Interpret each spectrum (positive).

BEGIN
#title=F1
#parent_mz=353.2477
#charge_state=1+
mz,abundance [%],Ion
353.2484,100,C24H33O2+ precursor
271.1689,88,C18H23O2+ (loss of C6H10)
235.1481,82,C18H19+ (loss of C6H14O2)
253.1584,66,C18H21O+ (loss of C6H12O)
335.2365,59,C24H31O+ (loss of H2O)
317.2260,44,C24H29+ (loss of 2 H2O)
297.1841,36,C20H25O2+ (loss of C4H8)
245.1534,34,C16H21O2+ (loss of C8H12)
143.0855,30,C11H11+
225.1637,24,C17H21+ (loss of C7H12O2)
209.1324,23,C16H17+ (loss of C8H16O2)
285.1843,20,C19H25O2+ (loss of C5H8)
227.1431,18,C16H19O+ (loss of C8H14O)
157.1012,18,C12H13+ (loss of C12H20O2)
END
The ion is C24H33O2+. Eluted at 4.6 min.

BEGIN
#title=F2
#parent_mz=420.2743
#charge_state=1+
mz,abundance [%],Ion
385.2373,100,C24H33O4+ (loss of H2O + NH3)
367.2268,96,C24H31O3+ (loss of 2 H2O + NH3)
339.2319,56,C23H31O2+ (loss of CH7NO3)
349.2163,44,C24H29O2+ (loss of H9NO3)
321.2210,34,C23H29O+ (loss of CH9NO4)
403.2480,28,C24H35O5+ (loss of NH3)
197.1325,16,C15H17+
159.1168,13,C12H15+
386.2405,13,
303.2101,12,
368.2305,11,
145.1012,11,C11H13+
257.1534,10,C17H21O2+ (loss of C7H17NO3)
331.2055,9,C24H27O+ (loss of H11NO4)
END
C24H34O5, [M+NH4]+: Dehydrocholic acid or an isomer (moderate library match). CC(CCC(=O)O)C1CCC2C3C(=O)CC4CC(=O)CCC4(C)C3CC(=O)C12C. Eluted at 4.5 min.

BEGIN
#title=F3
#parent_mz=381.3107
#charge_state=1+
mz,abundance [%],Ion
72.0810,100,C4H10N+
89.1074,61,C4H13N2+
363.3016,42,C22H39N2O2+ (loss of H2O)
381.3128,17,C22H41N2O3+ precursor
95.0855,14,C7H11+
346.2739,13,C22H36NO2+ (loss of H2O + NH3)
229.1951,11,
81.0701,10,C6H9+
73.0650,9,C4H9O+
98.0600,9,C5H8NO+
67.0546,8,C5H7+
109.1012,7,C8H13+
292.2266,7,C18H30NO2+ (loss of C4H11NO)
131.0856,6,C10H11+
END
Likely formula C22H40N2O3 ([M+H]+, ion C22H41N2O3+). Eluted at 4.5 min.
Chance of each structure for C22H40N2O3 [M+H]+: CCCCCC(O)C=CC1CCC(=O)C1CCCCC(=O)NCCCCN (in silico) 0.11 | not listed 0.89

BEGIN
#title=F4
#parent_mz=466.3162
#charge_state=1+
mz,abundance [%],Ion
412.2849,100,C26H38NO3+ (loss of 3 H2O)
413.3053,92,
337.2521,70,C24H33O+ (loss of C2H11NO5)
395.2949,66,
431.3155,55,
109.1012,48,C8H13+
81.0700,48,C6H9+
319.2419,39,C24H31+ (loss of C2H13NO6)
377.2844,35,
89.0597,31,
209.1324,31,C16H17+
95.0855,28,C7H11+
158.0812,28,C7H12NO3+
76.0395,28,C2H6NO2+
END
glycocholic acid, CC(CCC(=O)NCC(=O)O)C1CCC2C3C(O)CC4CC(O)CCC4(C)C3CC(O)C12C or a close isomer (C26H43NO6, [M+H]+). Class: Steroids and steroid derivatives. Eluted at 4.5 min.
Chance of each structure for C26H43NO6 [M+H]+: glycocholic acid, CC(CCC(=O)NCC(=O)O)C1CCC2C3C(O)CC4CC(O)CCC4(C)C3CC(O)C12C 0.20 | glycohyocholic acid, CC(CCC(=O)NCC(=O)O)C1CCC2C3C(O)C(O)C4CC(O)CCC4(C)C3CCC12C 0.11 | CC(CCC(=O)NCC(=O)O)C1CCC2C3(O)CCC4CC(O)CCC4(C)C3CC(O)C12C 0.11 | CC(CCC(=O)NCC(=O)O)C1CCC2C3CC(O)C4CC(O)CCC4(C)C3CC(O)C12C 0.04 | not listed 0.54

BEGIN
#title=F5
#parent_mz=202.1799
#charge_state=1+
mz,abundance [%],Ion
174.1853,100,C10H24NO+ (loss of CO)
202.1800,53,C11H24NO2+ precursor
184.1696,36,C11H22NO+ (loss of H2O)
158.0249,29,
72.0446,14,C3H6NO+ (loss of C8H18O)
62.0604,13,C2H8NO+ (loss of C9H16O)
156.1747,13,C10H22N+ (loss of CH2O2)
57.0703,11,C4H9+ (loss of C7H15NO2)
71.0858,10,C5H11+ (loss of C6H13NO2)
175.1888,5,
167.0301,4,
159.0245,4,
149.0197,3,
58.0656,3,
END
Likely formula C11H23NO2 ([M+H]+, ion C11H24NO2+). Eluted at 4.6 min.
Chance of each structure for C11H23NO2 [M+H]+: CCCCCCCCN(C=O)CCO (in silico) 0.19 | not listed 0.81

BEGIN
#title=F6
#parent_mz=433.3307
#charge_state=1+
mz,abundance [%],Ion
397.3103,100,C27H41O2+ (loss of 2 H2O)
211.1481,90,C16H19+
251.1791,43,
169.1011,38,C13H13+
209.1324,37,C16H17+
433.3323,36,C27H45O4+ precursor
109.1012,36,C8H13+
379.3003,34,C27H39O+ (loss of 3 H2O)
159.1168,33,C12H15+
177.1272,30,C12H17O+
81.0700,29,C6H9+
415.3210,29,C27H43O3+ (loss of H2O)
119.0854,26,C9H11+
95.0855,25,C7H11+
END
The ion is C27H45O4+. Eluted at 4.5 min.

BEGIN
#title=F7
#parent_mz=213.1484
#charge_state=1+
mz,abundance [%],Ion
95.0855,100,C7H11+ (loss of C5H10O3)
71.0494,55,C4H7O+ (loss of C8H14O2)
135.1168,30,C10H15+ (loss of C2H6O3)
107.0855,25,C8H11+ (loss of C4H10O3)
93.0699,22,C7H9+ (loss of C5H12O3)
153.1274,15,C10H17O+ (loss of C2H4O2)
83.0856,12,C6H11+ (loss of C6H10O3)
67.0546,11,C5H7+ (loss of C7H14O3)
109.1012,10,C8H13+ (loss of C4H8O3)
69.0702,10,C5H9+ (loss of C7H12O3)
81.0700,9,C6H9+ (loss of C6H12O3)
97.0648,8,C6H9O+ (loss of C6H12O2)
55.0547,4,C4H7+ (loss of C8H14O3)
79.0543,4,C6H7+ (loss of C6H14O3)
END
The ion is C12H21O3+. Eluted at 4.5 min.

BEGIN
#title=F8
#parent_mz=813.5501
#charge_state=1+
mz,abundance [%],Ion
353.2476,100,C24H33O2+
389.2685,46,C24H37O4+
371.2580,41,C24H35O3+
243.1378,35,C16H19O2+
307.2412,30,C23H31+
335.2365,25,C24H31O+
407.2794,21,C24H39O5+
354.2509,21,
271.1689,11,C18H23O2+
390.2721,9,
213.1637,8,C16H21+
372.2611,8,
245.1536,8,C16H21O2+
308.2448,7,
END
The ion is C48H77O10+. Eluted at 4.6 min.

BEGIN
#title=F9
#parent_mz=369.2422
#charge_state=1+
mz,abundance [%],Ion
369.2410,100,C24H33O3+ precursor
351.2312,95,C24H31O2+ (loss of H2O)
305.2256,46,C23H29+ (loss of CH2O2 + H2O)
323.2364,44,C23H31O+ (loss of CH2O2)
269.1059,20,
229.0747,19,
333.2200,17,C24H29O+ (loss of 2 H2O)
334.2375,17,
351.1847,15,
159.1168,13,C12H15+
95.0854,12,C7H11+
333.1729,12,
147.1168,11,C11H15+
352.2379,11,C24H32O2+•
END
The ion is C24H33O3+. Class: Steroids and steroid derivatives. Eluted at 4.4 min.

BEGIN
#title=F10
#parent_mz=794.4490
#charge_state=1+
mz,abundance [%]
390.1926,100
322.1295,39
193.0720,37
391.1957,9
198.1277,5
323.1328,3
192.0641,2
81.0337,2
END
Unassigned. Eluted at 4.4 min.

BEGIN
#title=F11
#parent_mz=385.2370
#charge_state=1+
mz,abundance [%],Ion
367.2269,100,C24H31O3+ (loss of H2O)
321.2211,70,C23H29O+ (loss of CH2O2 + H2O)
339.2325,60,C23H31O2+ (loss of CH2O2)
349.2162,55,C24H29O2+ (loss of 2 H2O)
197.1324,51,C15H17+ (loss of C9H16O4)
147.1169,42,C11H15+
95.0855,41,C7H11+
81.0700,36,C6H9+
159.1168,33,C12H15+
93.0699,31,C7H9+
211.1480,30,C16H19+ (loss of C8H14O4)
303.2085,26,
145.1012,26,C11H13+
105.0699,26,C8H9+
END
Precursor ion composition C24H33O4+; no structure assigned. Eluted at 4.5 min.

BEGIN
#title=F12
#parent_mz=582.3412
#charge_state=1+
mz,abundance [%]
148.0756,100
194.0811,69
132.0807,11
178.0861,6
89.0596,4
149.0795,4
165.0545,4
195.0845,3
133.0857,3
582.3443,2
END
No confident match or formula. Eluted at 4.4 min.

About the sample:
Source: Homo sapiens
Acquired on: Q Exactive
Study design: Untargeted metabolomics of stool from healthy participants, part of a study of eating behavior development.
Clinical group: healthy
Method: C18 RP-UHPLC, Q Exactive, positive mode
Material: stool
Extract: ethanol-water (9:1)
Data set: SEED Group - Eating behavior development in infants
Tags: Metabolomics
Accession: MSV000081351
